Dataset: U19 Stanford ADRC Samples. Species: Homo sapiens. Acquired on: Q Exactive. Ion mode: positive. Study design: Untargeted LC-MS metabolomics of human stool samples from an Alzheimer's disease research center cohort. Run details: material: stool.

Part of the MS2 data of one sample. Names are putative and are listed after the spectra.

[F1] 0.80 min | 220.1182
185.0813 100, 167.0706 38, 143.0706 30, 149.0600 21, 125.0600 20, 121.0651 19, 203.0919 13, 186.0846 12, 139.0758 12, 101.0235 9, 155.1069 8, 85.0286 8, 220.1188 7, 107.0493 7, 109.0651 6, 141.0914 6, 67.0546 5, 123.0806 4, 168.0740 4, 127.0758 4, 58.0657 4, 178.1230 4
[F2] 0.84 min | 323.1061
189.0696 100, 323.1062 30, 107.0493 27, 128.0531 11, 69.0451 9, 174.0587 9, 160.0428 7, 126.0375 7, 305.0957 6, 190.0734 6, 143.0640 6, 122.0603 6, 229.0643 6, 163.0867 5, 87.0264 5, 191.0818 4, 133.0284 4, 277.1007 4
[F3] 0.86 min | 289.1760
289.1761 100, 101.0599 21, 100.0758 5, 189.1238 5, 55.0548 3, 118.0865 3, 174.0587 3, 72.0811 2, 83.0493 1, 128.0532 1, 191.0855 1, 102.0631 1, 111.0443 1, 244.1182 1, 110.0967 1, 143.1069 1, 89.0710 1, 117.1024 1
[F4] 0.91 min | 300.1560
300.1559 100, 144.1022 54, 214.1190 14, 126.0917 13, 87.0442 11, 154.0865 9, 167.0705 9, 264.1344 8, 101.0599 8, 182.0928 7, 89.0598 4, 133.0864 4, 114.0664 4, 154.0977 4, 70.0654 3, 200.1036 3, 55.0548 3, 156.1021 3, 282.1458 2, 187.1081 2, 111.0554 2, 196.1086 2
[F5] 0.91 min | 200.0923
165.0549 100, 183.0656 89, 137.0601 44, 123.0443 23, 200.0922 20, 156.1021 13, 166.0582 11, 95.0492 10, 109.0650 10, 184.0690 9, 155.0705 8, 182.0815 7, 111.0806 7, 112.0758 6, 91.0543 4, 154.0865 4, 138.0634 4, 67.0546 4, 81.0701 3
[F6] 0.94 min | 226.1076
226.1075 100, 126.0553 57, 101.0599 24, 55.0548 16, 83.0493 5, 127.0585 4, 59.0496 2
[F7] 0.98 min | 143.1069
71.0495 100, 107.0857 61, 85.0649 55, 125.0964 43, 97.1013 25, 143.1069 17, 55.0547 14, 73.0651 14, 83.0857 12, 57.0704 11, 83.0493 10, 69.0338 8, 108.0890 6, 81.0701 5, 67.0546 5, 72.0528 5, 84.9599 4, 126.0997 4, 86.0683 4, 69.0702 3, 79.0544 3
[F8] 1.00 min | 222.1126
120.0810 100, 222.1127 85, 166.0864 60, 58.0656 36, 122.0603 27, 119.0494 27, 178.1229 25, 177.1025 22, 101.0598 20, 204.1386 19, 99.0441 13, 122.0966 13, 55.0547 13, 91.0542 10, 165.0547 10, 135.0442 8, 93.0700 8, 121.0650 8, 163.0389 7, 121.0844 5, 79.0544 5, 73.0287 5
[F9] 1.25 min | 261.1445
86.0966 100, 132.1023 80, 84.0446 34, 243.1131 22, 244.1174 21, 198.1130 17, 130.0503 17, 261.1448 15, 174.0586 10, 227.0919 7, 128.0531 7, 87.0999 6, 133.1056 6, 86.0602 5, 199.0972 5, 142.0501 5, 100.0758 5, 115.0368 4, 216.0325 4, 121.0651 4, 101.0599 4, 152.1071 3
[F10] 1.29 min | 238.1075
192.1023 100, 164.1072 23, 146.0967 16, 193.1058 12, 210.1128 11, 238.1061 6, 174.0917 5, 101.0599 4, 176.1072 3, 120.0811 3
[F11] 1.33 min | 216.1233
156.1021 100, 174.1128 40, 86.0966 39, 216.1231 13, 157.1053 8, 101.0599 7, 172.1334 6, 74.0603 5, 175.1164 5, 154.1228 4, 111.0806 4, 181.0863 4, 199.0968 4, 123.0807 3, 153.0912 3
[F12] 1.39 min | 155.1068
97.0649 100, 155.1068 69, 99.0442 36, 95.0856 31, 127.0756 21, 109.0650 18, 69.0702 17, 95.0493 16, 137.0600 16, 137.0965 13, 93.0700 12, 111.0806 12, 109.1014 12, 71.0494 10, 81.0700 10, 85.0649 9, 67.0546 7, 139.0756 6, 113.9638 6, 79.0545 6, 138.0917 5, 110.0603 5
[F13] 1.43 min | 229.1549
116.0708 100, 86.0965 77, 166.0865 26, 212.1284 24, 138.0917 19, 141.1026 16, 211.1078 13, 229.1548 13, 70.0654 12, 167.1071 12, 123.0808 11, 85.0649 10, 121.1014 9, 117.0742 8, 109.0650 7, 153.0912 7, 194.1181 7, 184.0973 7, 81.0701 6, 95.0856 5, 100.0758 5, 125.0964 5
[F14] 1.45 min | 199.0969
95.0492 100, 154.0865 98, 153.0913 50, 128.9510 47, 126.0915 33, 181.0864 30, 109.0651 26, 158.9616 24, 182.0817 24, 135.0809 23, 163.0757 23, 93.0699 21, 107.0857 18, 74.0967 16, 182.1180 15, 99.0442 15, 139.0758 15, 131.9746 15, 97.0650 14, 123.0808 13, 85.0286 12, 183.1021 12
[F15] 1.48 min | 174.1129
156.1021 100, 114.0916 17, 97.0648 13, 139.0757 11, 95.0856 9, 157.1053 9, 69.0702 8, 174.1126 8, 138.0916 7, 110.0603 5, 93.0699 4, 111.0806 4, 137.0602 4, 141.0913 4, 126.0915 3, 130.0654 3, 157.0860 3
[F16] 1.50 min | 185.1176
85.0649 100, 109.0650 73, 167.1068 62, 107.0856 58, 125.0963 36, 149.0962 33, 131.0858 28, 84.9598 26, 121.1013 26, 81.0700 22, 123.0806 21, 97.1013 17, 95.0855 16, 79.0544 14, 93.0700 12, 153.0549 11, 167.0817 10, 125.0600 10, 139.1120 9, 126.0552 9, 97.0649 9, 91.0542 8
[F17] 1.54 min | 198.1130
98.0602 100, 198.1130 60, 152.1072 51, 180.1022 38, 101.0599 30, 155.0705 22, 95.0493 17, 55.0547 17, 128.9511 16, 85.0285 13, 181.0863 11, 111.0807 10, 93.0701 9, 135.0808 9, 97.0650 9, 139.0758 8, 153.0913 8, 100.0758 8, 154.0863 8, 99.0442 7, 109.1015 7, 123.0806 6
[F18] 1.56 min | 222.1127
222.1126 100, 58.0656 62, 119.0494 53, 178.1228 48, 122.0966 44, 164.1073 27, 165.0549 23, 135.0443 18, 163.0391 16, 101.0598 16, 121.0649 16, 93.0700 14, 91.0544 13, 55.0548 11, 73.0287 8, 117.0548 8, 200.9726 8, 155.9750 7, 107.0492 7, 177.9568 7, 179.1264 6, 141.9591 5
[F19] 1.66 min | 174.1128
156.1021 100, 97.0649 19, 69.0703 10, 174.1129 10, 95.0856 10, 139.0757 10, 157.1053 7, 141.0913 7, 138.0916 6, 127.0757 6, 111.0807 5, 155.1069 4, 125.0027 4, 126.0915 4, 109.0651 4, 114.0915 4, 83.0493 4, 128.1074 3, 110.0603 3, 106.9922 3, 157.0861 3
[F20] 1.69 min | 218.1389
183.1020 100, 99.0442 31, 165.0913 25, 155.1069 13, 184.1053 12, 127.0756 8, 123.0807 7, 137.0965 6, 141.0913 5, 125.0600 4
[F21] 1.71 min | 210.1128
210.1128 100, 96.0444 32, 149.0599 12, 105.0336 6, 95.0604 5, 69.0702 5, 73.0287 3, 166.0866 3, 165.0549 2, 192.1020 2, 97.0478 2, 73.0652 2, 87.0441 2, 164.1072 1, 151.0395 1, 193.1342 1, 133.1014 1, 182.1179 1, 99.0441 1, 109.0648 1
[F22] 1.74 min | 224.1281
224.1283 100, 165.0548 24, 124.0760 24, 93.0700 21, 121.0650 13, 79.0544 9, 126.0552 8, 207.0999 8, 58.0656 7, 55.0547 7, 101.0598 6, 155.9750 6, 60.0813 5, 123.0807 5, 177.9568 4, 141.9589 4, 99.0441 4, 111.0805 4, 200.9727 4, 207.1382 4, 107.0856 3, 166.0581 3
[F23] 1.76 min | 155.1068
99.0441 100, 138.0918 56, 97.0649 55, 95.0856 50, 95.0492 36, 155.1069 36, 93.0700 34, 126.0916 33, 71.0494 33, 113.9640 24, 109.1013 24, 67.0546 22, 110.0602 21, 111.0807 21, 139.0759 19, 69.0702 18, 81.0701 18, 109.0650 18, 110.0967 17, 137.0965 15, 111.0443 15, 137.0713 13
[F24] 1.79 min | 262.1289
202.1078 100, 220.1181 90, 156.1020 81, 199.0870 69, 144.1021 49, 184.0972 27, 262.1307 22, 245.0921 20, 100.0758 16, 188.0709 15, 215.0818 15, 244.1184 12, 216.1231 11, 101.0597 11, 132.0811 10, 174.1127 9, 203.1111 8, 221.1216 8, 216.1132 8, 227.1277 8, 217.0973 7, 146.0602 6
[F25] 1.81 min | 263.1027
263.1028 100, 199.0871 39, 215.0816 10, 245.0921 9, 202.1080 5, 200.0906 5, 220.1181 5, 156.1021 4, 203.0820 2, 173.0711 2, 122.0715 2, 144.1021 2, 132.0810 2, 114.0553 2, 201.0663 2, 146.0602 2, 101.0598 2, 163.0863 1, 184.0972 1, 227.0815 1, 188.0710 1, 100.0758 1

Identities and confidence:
F1 (220.1182): Likely formula C9H14O5 ([M+NH4]+, ion C9H18NO5+).
Peak assignments: 67.0546 = C5H7+; 85.0286 = C4H5O2+; 101.0235 = C4H5O3+; 107.0493 = C7H7O+; 109.0651 = C7H9O+; 121.0651 = C8H9O+ (loss of CH9NO4); 123.0806 = C8H11O+ (loss of CH7NO4); 125.0600 = C7H9O2+ (loss of C2H9NO3); 127.0758 = C7H11O2+ (loss of C2H7NO3); 139.0758 = C8H11O2+ (loss of CH7NO3); 141.0914 = C8H13O2+ (loss of CH5NO3); 143.0706 = C7H11O3+ (loss of C2H7NO2); 149.0600 = C9H9O2+ (loss of H9NO3); 167.0706 = C9H11O3+ (loss of 2 H2O + NH3); 185.0813 = C9H13O4+ (loss of H2O + NH3); 203.0919 = C9H15O5+ (loss of NH3); 220.1188 = C9H18NO5+ precursor
Possible structures for C9H14O5 [M+NH4]+ (probability): 4% 3-hydroxy-4-(6-oxooxan-2-yl)butanoic acid, O=C(O)CC(O)CC1CCCC(=O)O1; 4% 4-oxononanedioic acid, O=C(O)CCCCC(=O)CCC(=O)O; 3% O=C(O)CCC1CCC(CC(=O)O)O1 (in silico); 89% something else
F2 (323.1061): Composition C15H19N2O4S+; not identified further. Confidence 0.99.
Peak assignments: 69.0451 = C3H5N2+; 87.0264 = C4H7S+; 107.0493 = C7H7O+; 122.0603 = C7H8NO+; 126.0375 = C6H8NS+; 128.0531 = C6H10NS+; 133.0284 = C8H5O2+; 143.0640 = C6H11N2S+; 160.0428 = C6H10NO2S+; 163.0867 = C9H11N2O+; 174.0587 = C7H12NO2S+; 189.0696 = C7H13N2O2S+; 191.0818 = C10H11N2O2+; 229.0643 = C9H13N2O3S+ (loss of C6H6O); 305.0957 = C15H17N2O3S+ (loss of H2O); 323.1062 = C15H19N2O4S+ precursor
F3 (289.1760): Composition C13H25N2O5+; not identified further. Confidence 1.00.
Peak assignments: 55.0548 = C4H7+; 72.0811 = C4H10N+; 83.0493 = C5H7O+; 100.0758 = C5H10NO+; 101.0599 = C5H9O2+; 111.0443 = C6H7O2+; 118.0865 = C5H12NO2+; 189.1238 = C8H17N2O3+; 244.1182 = C11H18NO5+ (loss of C2H7N); 289.1761 = C13H25N2O5+ precursor
F4 (300.1560): Ion formula probably C13H22N3O5+.
Peak assignments: 55.0548 = C4H7+; 70.0654 = C4H8N+; 87.0442 = C4H7O2+; 89.0598 = C4H9O2+; 101.0599 = C5H9O2+; 111.0554 = C5H7N2O+; 114.0664 = C4H8N3O+; 126.0917 = C7H12NO+; 133.0864 = C6H13O3+; 144.1022 = C7H14NO2+; 154.0865 = C8H12NO2+; 154.0977 = C7H12N3O+; 156.1021 = C8H14NO2+; 167.0705 = C9H11O3+; 182.0928 = C8H12N3O2+; 187.1081 = C8H15N2O3+; 196.1086 = C9H14N3O2+; 200.1036 = C8H14N3O3+; 214.1190 = C9H16N3O3+ (loss of C4H6O2); 264.1344 = C13H18N3O3+ (loss of 2 H2O); 282.1458 = C13H20N3O4+ (loss of H2O); 300.1559 = C13H22N3O5+ precursor
F5 (200.0923): Composition C9H14NO4+; not identified further. Confidence 0.95.
Peak assignments: 95.0492 = C6H7O+; 109.0650 = C7H9O+ (loss of C2H5NO3); 111.0806 = C7H11O+ (loss of C2H3NO3); 112.0758 = C6H10NO+ (loss of C3H4O3); 123.0443 = C7H7O2+ (loss of C2H7NO2); 137.0601 = C8H9O2+ (loss of CH5NO2); 155.0705 = C8H11O3+ (loss of CH3NO); 156.1021 = C8H14NO2+ (loss of CO2); 165.0549 = C9H9O3+ (loss of H2O + NH3); 182.0815 = C9H12NO3+ (loss of H2O); 183.0656 = C9H11O4+ (loss of NH3); 200.0922 = C9H14NO4+ precursor
F6 (226.1076): Ion formula probably C11H16NO4+. Confidence 0.63.
Peak assignments: 55.0548 = C4H7+; 83.0493 = C5H7O+; 101.0599 = C5H9O2+; 126.0553 = C6H8NO2+; 226.1075 = C11H16NO4+ precursor
Possible structures for C11H15NO4 [M+H]+ (probability): 35% 5-(3-hydroxy-2-methyl-4-oxo-1-pyridinyl)pentanoic acid, Cc1c(O)c(=O)ccn1CCCCC(=O)O; 65% something else
F7 (143.1069): Composition C8H15O2+; not identified further. Confidence 1.00.
Peak assignments: 55.0547 = C4H7+ (loss of C4H8O2); 57.0704 = C4H9+ (loss of C4H6O2); 67.0546 = C5H7+ (loss of C3H8O2); 69.0338 = C4H5O+ (loss of C4H10O); 71.0495 = C4H7O+ (loss of C4H8O); 73.0651 = C4H9O+ (loss of C4H6O); 81.0701 = C6H9+ (loss of C2H6O2); 83.0493 = C5H7O+ (loss of C3H8O); 83.0857 = C6H11+ (loss of C2H4O2); 85.0649 = C5H9O+ (loss of C3H6O); 97.1013 = C7H13+ (loss of CH2O2); 107.0857 = C8H11+ (loss of 2 H2O); 125.0964 = C8H13O+ (loss of H2O); 143.1069 = C8H15O2+ precursor
F8 (222.1126): Composition C12H16NO3+; not identified further.
Peak assignments: 55.0547 = C4H7+; 58.0656 = C3H8N+; 73.0287 = C3H5O2+; 79.0544 = C6H7+; 91.0542 = C7H7+; 93.0700 = C7H9+; 99.0441 = C5H7O2+; 101.0598 = C5H9O2+; 119.0494 = C8H7O+; 120.0810 = C8H10N+; 121.0650 = C8H9O+; 122.0603 = C7H8NO+; 122.0966 = C8H12N+; 135.0442 = C8H7O2+ (loss of C4H9NO); 163.0389 = C9H7O3+ (loss of C3H9N); 165.0547 = C9H9O3+ (loss of C3H7N); 166.0864 = C9H12NO2+ (loss of C3H4O); 178.1229 = C11H16NO+ (loss of CO2); 222.1127 = C12H16NO3+ precursor
F9 (261.1445): Likely formula C11H20N2O5 ([M+H]+, ion C11H21N2O5+). Likely class: Carboxylic acids and derivatives. Confidence 0.95.
Peak assignments: 84.0446 = C4H6NO+; 86.0602 = C4H8NO+; 86.0966 = C5H12N+; 100.0758 = C5H10NO+; 130.0503 = C5H8NO3+; 132.1023 = C6H14NO2+; 142.0501 = C6H8NO3+; 198.1130 = C10H16NO3+ (loss of CH5NO2); 199.0972 = C10H15O4+ (loss of CH6N2O); 244.1174 = C11H18NO5+ (loss of NH3); 261.1448 = C11H21N2O5+ precursor
Possible structures for C11H20N2O5 [M+H]+ (probability): 30% gamma-Glutamylleucine, CC(C)CC(NC(=O)CCC(N)C(=O)O)C(=O)O; 11% gamma-Glu-Ile, CCC(C)C(NC(=O)CCC(N)C(=O)O)C(=O)O; 59% something else
F10 (238.1075): Likely formula C12H15NO4 ([M+H]+, ion C12H16NO4+). Confidence 0.75.
Peak assignments: 101.0599 = C5H9O2+; 146.0967 = C10H12N+ (loss of C2H4O4); 164.1072 = C10H14NO+ (loss of C2H2O3); 174.0917 = C11H12NO+ (loss of CH2O2 + H2O); 192.1023 = C11H14NO2+ (loss of CH2O2); 210.1128 = C11H16NO3+ (loss of CO); 238.1061 = C12H16NO4+ precursor
Possible structures for C12H15NO4 [M+H]+ (probability): 5% CC1OC(=O)Cn2c(C=O)ccc2C(O)C1C; 5% Cc1ccc(C=O)n1CCCCC(=O)C(=O)O (in silico); 4% CC1OC(=O)C(n2c(C=O)ccc2CO)C1C; 86% something else
F11 (216.1233): Composition C10H18NO4+; not identified further. Confidence 1.00.
Peak assignments: 74.0603 = C3H8NO+; 86.0966 = C5H12N+; 101.0599 = C5H9O2+; 154.1228 = C9H16NO+ (loss of CH2O3); 156.1021 = C8H14NO2+ (loss of C2H4O2); 172.1334 = C9H18NO2+ (loss of CO2); 174.1128 = C8H16NO3+ (loss of C2H2O); 216.1231 = C10H18NO4+ precursor
F12 (155.1068): Composition C9H15O2+; not identified further.
Peak assignments: 67.0546 = C5H7+ (loss of C4H8O2); 69.0702 = C5H9+ (loss of C4H6O2); 71.0494 = C4H7O+ (loss of C5H8O); 79.0545 = C6H7+ (loss of C3H8O2); 81.0700 = C6H9+ (loss of C3H6O2); 85.0649 = C5H9O+ (loss of C4H6O); 93.0700 = C7H9+ (loss of C2H6O2); 95.0493 = C6H7O+ (loss of C3H8O); 95.0856 = C7H11+ (loss of C2H4O2); 97.0649 = C6H9O+ (loss of C3H6O); 99.0442 = C5H7O2+ (loss of C4H8); 109.0650 = C7H9O+ (loss of C2H6O); 109.1014 = C8H13+ (loss of CH2O2); 111.0806 = C7H11O+ (loss of C2H4O); 127.0756 = C7H11O2+ (loss of C2H4); 137.0965 = C9H13O+ (loss of H2O); 139.0756 = C8H11O2+ (loss of CH4); 155.1068 = C9H15O2+ precursor
F13 (229.1549): Likely formula C11H20N2O3 ([M+H]+, ion C11H21N2O3+). Likely class: Carboxylic acids and derivatives.
Peak assignments: 70.0654 = C4H8N+; 81.0701 = C6H9+; 85.0649 = C5H9O+; 86.0965 = C5H12N+; 95.0856 = C7H11+; 100.0758 = C5H10NO+; 109.0650 = C7H9O+; 116.0708 = C5H10NO2+; 121.1014 = C9H13+; 123.0808 = C8H11O+; 125.0964 = C8H13O+; 138.0917 = C8H12NO+ (loss of C3H9NO2); 141.1026 = C7H13N2O+ (loss of C4H8O2); 153.0912 = C9H13O2+ (loss of C2H8N2O); 166.0865 = C9H12NO2+ (loss of C2H9NO); 167.1071 = C10H15O2+ (loss of CH6N2O); 184.0973 = C9H14NO3+ (loss of C2H7N); 194.1181 = C11H16NO2+ (loss of H2O + NH3); 212.1284 = C11H18NO3+ (loss of NH3); 229.1548 = C11H21N2O3+ precursor
Possible structures for C11H20N2O3 [M+H]+ (probability): 7% H-Ile-Pro-OH, CCC(C)C(N)C(=O)N1CCCC1C(=O)O; 7% Leucylproline, CC(C)CC(N)C(=O)N1CCCC1C(=O)O; 86% something else
F14 (199.0969): Composition C10H15O4+; not identified further.
Peak assignments: 85.0286 = C4H5O2+; 93.0699 = C7H9+; 95.0492 = C6H7O+; 97.0650 = C6H9O+; 99.0442 = C5H7O2+; 107.0857 = C8H11+ (loss of C2H4O4); 109.0651 = C7H9O+ (loss of C3H6O3); 123.0808 = C8H11O+ (loss of C2H4O3); 135.0809 = C9H11O+ (loss of CH2O2 + H2O); 139.0758 = C8H11O2+ (loss of C2H4O2); 153.0913 = C9H13O2+ (loss of CH2O2); 163.0757 = C10H11O2+ (loss of 2 H2O); 181.0864 = C10H13O3+ (loss of H2O)
F15 (174.1129): Composition C8H16NO3+; not identified further.
Peak assignments: 69.0702 = C5H9+; 95.0856 = C7H11+ (loss of CH5NO3); 97.0648 = C6H9O+ (loss of C2H7NO2); 110.0603 = C6H8NO+ (loss of C2H8O2); 114.0916 = C6H12NO+ (loss of C2H4O2); 138.0916 = C8H12NO+ (loss of 2 H2O); 139.0757 = C8H11O2+ (loss of H2O + NH3); 156.1021 = C8H14NO2+ (loss of H2O); 174.1126 = C8H16NO3+ precursor
F16 (185.1176): Likely formula C10H16O3 ([M+H]+, ion C10H17O3+). Confidence 0.89.
Peak assignments: 79.0544 = C6H7+; 81.0700 = C6H9+; 85.0649 = C5H9O+; 91.0542 = C7H7+ (loss of C3H10O3); 93.0700 = C7H9+ (loss of C3H8O3); 95.0855 = C7H11+ (loss of C3H6O3); 97.0649 = C6H9O+ (loss of C4H8O2); 97.1013 = C7H13+ (loss of C3H4O3); 107.0856 = C8H11+ (loss of C2H6O3); 109.0650 = C7H9O+ (loss of C3H8O2); 121.1013 = C9H13+ (loss of CH2O2 + H2O); 123.0806 = C8H11O+ (loss of C2H6O2); 125.0600 = C7H9O2+ (loss of C3H8O); 125.0963 = C8H13O+ (loss of C2H4O2); 131.0858 = C10H11+ (loss of 3 H2O); 139.1120 = C9H15O+ (loss of CH2O2); 149.0962 = C10H13O+ (loss of 2 H2O); 167.1068 = C10H15O2+ (loss of H2O)
Possible structures for C10H16O3 [M+H]+ (probability): 14% 3-isopropenyl-6-oxoheptanoic acid, C=C(C)C(CCC(C)=O)CC(=O)O; 86% something else
F17 (198.1130): Composition C10H16NO3+; not identified further. Confidence 0.97.
Peak assignments: 55.0547 = C4H7+; 85.0285 = C4H5O2+; 93.0701 = C7H9+; 95.0493 = C6H7O+; 97.0650 = C6H9O+; 98.0602 = C5H8NO+; 99.0442 = C5H7O2+ (loss of C5H9NO); 100.0758 = C5H10NO+ (loss of C5H6O2); 101.0599 = C5H9O2+ (loss of C5H7NO); 109.1015 = C8H13+ (loss of C2H3NO3); 111.0807 = C7H11O+ (loss of C3H5NO2); 123.0806 = C8H11O+ (loss of C2H5NO2); 135.0808 = C9H11O+ (loss of CH5NO2); 139.0758 = C8H11O2+ (loss of C2H5NO); 152.1072 = C9H14NO+ (loss of CH2O2); 153.0913 = C9H13O2+ (loss of CH3NO); 154.0863 = C8H12NO2+ (loss of C2H4O); 155.0705 = C8H11O3+ (loss of C2H5N); 180.1022 = C10H14NO2+ (loss of H2O); 181.0863 = C10H13O3+ (loss of NH3); 198.1130 = C10H16NO3+ precursor
F18 (222.1127): Composition C12H16NO3+; not identified further.
Peak assignments: 55.0548 = C4H7+; 58.0656 = C3H8N+; 73.0287 = C3H5O2+; 91.0544 = C7H7+; 93.0700 = C7H9+; 101.0598 = C5H9O2+; 107.0492 = C7H7O+; 117.0548 = C5H9O3+; 119.0494 = C8H7O+; 121.0649 = C8H9O+; 122.0966 = C8H12N+; 135.0443 = C8H7O2+ (loss of C4H9NO); 163.0391 = C9H7O3+ (loss of C3H9N); 164.1073 = C10H14NO+ (loss of C2H2O2); 165.0549 = C9H9O3+ (loss of C3H7N); 178.1228 = C11H16NO+ (loss of CO2); 222.1126 = C12H16NO3+ precursor
F19 (174.1128): Composition C8H16NO3+; not identified further. Confidence 0.94.
Peak assignments: 69.0703 = C5H9+; 95.0856 = C7H11+ (loss of CH5NO3); 97.0649 = C6H9O+ (loss of C2H7NO2); 111.0807 = C7H11O+ (loss of CH5NO2); 126.0915 = C7H12NO+ (loss of CH4O2); 127.0757 = C7H11O2+ (loss of CH5NO); 138.0916 = C8H12NO+ (loss of 2 H2O); 139.0757 = C8H11O2+ (loss of H2O + NH3); 156.1021 = C8H14NO2+ (loss of H2O); 174.1129 = C8H16NO3+ precursor
F20 (218.1389): Likely formula C10H16O4 ([M+NH4]+, ion C10H20NO4+).
Peak assignments: 99.0442 = C5H7O2+; 123.0807 = C8H11O+ (loss of C2H9NO3); 127.0756 = C7H11O2+ (loss of C3H9NO2); 137.0965 = C9H13O+ (loss of CH7NO3); 141.0913 = C8H13O2+ (loss of C2H7NO2); 155.1069 = C9H15O2+ (loss of CH5NO2); 165.0913 = C10H13O2+ (loss of 2 H2O + NH3); 183.1020 = C10H15O3+ (loss of H2O + NH3)
Possible structures for C10H16O4 [M+NH4]+ (probability): 18% 6,9-dioxo-decanoic acid, CC(=O)CCC(=O)CCCCC(=O)O; 82% something else
F21 (210.1128): Composition C11H16NO3+; not identified further. Confidence 0.98.
Peak assignments: 69.0702 = C5H9+; 73.0287 = C3H5O2+; 73.0652 = C4H9O+; 87.0441 = C4H7O2+; 96.0444 = C5H6NO+; 105.0336 = C7H5O+; 149.0599 = C9H9O2+ (loss of C2H7NO); 165.0549 = C9H9O3+ (loss of C2H7N); 166.0866 = C9H12NO2+ (loss of C2H4O); 192.1020 = C11H14NO2+ (loss of H2O); 210.1128 = C11H16NO3+ precursor
F22 (224.1281): Composition C12H18NO3+; not identified further. Confidence 0.98.
Peak assignments: 55.0547 = C4H7+; 58.0656 = C3H8N+; 60.0813 = C3H10N+; 79.0544 = C6H7+; 93.0700 = C7H9+; 99.0441 = C5H7O2+; 101.0598 = C5H9O2+; 107.0856 = C8H11+; 111.0805 = C7H11O+; 121.0650 = C8H9O+; 123.0807 = C8H11O+; 124.0760 = C7H10NO+; 126.0552 = C6H8NO2+ (loss of C6H10O); 165.0548 = C9H9O3+ (loss of C3H9N); 224.1283 = C12H18NO3+ precursor
F23 (155.1068): Composition C9H15O2+; not identified further. Possibly formed in the source.
Peak assignments: 67.0546 = C5H7+ (loss of C4H8O2); 69.0702 = C5H9+ (loss of C4H6O2); 71.0494 = C4H7O+ (loss of C5H8O); 81.0701 = C6H9+ (loss of C3H6O2); 93.0700 = C7H9+ (loss of C2H6O2); 95.0492 = C6H7O+ (loss of C3H8O); 95.0856 = C7H11+ (loss of C2H4O2); 97.0649 = C6H9O+ (loss of C3H6O); 99.0441 = C5H7O2+ (loss of C4H8); 109.0650 = C7H9O+ (loss of C2H6O); 109.1013 = C8H13+ (loss of CH2O2); 111.0443 = C6H7O2+ (loss of C3H8); 111.0807 = C7H11O+ (loss of C2H4O); 137.0965 = C9H13O+ (loss of H2O); 139.0759 = C8H11O2+ (loss of CH4); 155.1069 = C9H15O2+ precursor
F24 (262.1289): Likely formula C11H19NO6 ([M+H]+, ion C11H20NO6+). Likely class: Carboxylic acids and derivatives. Confidence 0.96.
Peak assignments: 100.0758 = C5H10NO+; 101.0597 = C5H9O2+; 132.0811 = C9H10N+; 144.1021 = C7H14NO2+; 146.0602 = C9H8NO+; 156.1020 = C8H14NO2+; 174.1127 = C8H16NO3+ (loss of C3H4O3); 184.0972 = C9H14NO3+ (loss of C2H6O3); 202.1078 = C9H16NO4+ (loss of C2H4O2); 216.1231 = C10H18NO4+ (loss of CH2O2); 220.1181 = C9H18NO5+ (loss of C2H2O); 244.1184 = C11H18NO5+ (loss of H2O); 262.1307 = C11H20NO6+ precursor
F25 (263.1027): Likely formula C13H14N2O4 ([M+H]+, ion C13H15N2O4+).
Peak assignments: 114.0553 = C5H8NO2+; 132.0810 = C9H10N+; 146.0602 = C9H8NO+; 173.0711 = C10H9N2O+ (loss of C3H6O3); 199.0871 = C12H11N2O+ (loss of CH2O2 + H2O); 201.0663 = C11H9N2O2+ (loss of C2H6O2); 203.0820 = C11H11N2O2+ (loss of C2H4O2); 215.0816 = C12H11N2O2+ (loss of CH4O2); 245.0921 = C13H13N2O3+ (loss of H2O); 263.1028 = C13H15N2O4+ precursor
Possible structures for C13H14N2O4 [M+H]+ (probability): 7% Dichotocejpin C, CN1C(=O)C2(O)Cc3ccccc3N2C(=O)C1CO; 5% 9-amino-1,2,3,4-tetrahydroacridine-1,2,3,4-tetrol, Nc1c2c(nc3ccccc13)C(O)C(O)C(O)C2O; 88% something else
